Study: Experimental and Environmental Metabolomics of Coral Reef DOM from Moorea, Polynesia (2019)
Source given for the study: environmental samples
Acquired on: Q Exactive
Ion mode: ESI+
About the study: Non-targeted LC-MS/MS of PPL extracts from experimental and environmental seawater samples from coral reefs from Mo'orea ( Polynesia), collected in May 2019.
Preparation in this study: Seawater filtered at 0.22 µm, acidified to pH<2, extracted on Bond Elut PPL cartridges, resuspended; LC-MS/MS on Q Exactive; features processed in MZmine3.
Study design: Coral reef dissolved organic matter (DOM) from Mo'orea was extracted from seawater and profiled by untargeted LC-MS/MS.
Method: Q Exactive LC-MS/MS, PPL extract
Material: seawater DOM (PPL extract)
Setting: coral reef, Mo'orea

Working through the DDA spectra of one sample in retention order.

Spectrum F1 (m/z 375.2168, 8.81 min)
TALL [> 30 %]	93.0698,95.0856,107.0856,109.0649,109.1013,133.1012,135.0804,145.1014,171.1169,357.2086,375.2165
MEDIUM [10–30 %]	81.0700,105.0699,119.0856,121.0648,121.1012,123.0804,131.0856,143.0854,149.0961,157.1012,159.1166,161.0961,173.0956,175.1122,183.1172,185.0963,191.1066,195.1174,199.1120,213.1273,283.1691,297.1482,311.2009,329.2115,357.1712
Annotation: Ion formula C22H31O5+; adduct and structure open. Confidence 1.00.
Peak assignments: 81.0700 C6H9+ | 93.0698 C7H9+ | 95.0856 C7H11+ | 105.0699 C8H9+ | 107.0856 C8H11+ | 109.0649 C7H9O+ | 109.1013 C8H13+ | 119.0856 C9H11+ | 121.0648 C8H9O+ | 121.1012 C9H13+ | 123.0804 C8H11O+ | 131.0856 C10H11+ | 133.1012 C10H13+ | 135.0804 C9H11O+ | 143.0854 C11H11+ | 145.1014 C11H13+ | 149.0961 C10H13O+ | 157.1012 C12H13+ | 159.1166 C12H15+ | 161.0961 C11H13O+ | 171.1169 C13H15+ | 173.0956 C12H13O+ | 175.1122 C12H15O+ | 183.1172 C14H15+ | 185.0963 C13H13O+ | 191.1066 C12H15O2+ | 195.1174 C15H15+ | 199.1120 C14H15O+ | 213.1273 C15H17O+ | 283.1691 C19H23O2+ (loss of C3H8O3) | 297.1482 C19H21O3+ (loss of C3H10O2) | 311.2009 C21H27O2+ (loss of CH2O2 + H2O) | 329.2115 C21H29O3+ (loss of CH2O2) | 375.2165 precursor

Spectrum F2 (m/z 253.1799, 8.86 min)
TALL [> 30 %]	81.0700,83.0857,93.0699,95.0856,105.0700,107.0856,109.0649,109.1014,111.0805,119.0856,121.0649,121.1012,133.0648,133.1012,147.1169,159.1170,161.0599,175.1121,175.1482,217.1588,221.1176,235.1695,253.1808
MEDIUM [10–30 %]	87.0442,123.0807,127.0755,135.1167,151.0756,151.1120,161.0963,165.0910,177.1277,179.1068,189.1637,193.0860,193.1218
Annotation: Ion C15H25O3+, likely [M+H]+ of C15H24O3; structure open. Confidence 0.98.
Peak assignments: 81.0700 C6H9+ | 83.0857 C6H11+ | 87.0442 C4H7O2+ | 93.0699 C7H9+ | 95.0856 C7H11+ | 105.0700 C8H9+ | 107.0856 C8H11+ | 109.0649 C7H9O+ | 109.1014 C8H13+ | 111.0805 C7H11O+ | 119.0856 C9H11+ | 121.0649 C8H9O+ | 121.1012 C9H13+ | 123.0807 C8H11O+ | 127.0755 C7H11O2+ | 133.0648 C9H9O+ | 133.1012 C10H13+ | 135.1167 C10H15+ | 147.1169 C11H15+ | 151.0756 C9H11O2+ | 151.1120 C10H15O+ | 159.1170 C12H15+ (loss of C3H10O3) | 165.0910 C10H13O2+ (loss of C5H12O) | 175.1121 C12H15O+ (loss of C3H10O2) | 175.1482 C13H19+ (loss of C2H6O3) | 177.1277 C12H17O+ (loss of C3H8O2) | 179.1068 C11H15O2+ (loss of C4H10O) | 189.1637 C14H21+ (loss of CH2O2 + H2O) | 193.1218 C12H17O2+ (loss of C3H8O) | 217.1588 C15H21O+ (loss of 2 H2O) | 235.1695 C15H23O2+ (loss of H2O) | 253.1808 precursor

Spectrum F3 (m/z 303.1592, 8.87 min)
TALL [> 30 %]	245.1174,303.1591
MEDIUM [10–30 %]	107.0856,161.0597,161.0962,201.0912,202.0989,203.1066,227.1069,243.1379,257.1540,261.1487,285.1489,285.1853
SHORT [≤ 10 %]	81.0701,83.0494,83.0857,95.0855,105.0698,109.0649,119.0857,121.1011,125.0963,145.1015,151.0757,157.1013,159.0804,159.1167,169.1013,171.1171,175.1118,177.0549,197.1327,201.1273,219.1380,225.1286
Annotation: Ion formula C18H23O4+; adduct and structure open. Confidence 1.00.
Peak assignments: 81.0701 C6H9+ | 83.0494 C5H7O+ | 83.0857 C6H11+ | 95.0855 C7H11+ | 105.0698 C8H9+ | 107.0856 C8H11+ | 109.0649 C7H9O+ | 119.0857 C9H11+ | 121.1011 C9H13+ | 125.0963 C8H13O+ | 145.1015 C11H13+ | 151.0757 C9H11O2+ | 157.1013 C12H13+ | 159.0804 C11H11O+ | 159.1167 C12H15+ | 161.0597 C10H9O2+ | 161.0962 C11H13O+ | 169.1013 C13H13+ | 171.1171 C13H15+ | 175.1118 C12H15O+ | 177.0549 C10H9O3+ | 197.1327 C15H17+ | 201.0912 C13H13O2+ | 201.1273 C14H17O+ | 202.0989 C13H14O2+• | 203.1066 C13H15O2+ | 219.1380 C14H19O2+ (loss of C4H4O2) | 225.1286 C16H17O+ (loss of C2H6O3) | 227.1069 C15H15O2+ (loss of C3H8O2) | 243.1379 C16H19O2+ (loss of C2H4O2) | 245.1174 C15H17O3+ (loss of C3H6O) | 257.1540 C17H21O2+ (loss of CH2O2) | 261.1487 C16H21O3+ (loss of C2H2O) | 285.1489 C18H21O3+ (loss of H2O) | 303.1591 precursor
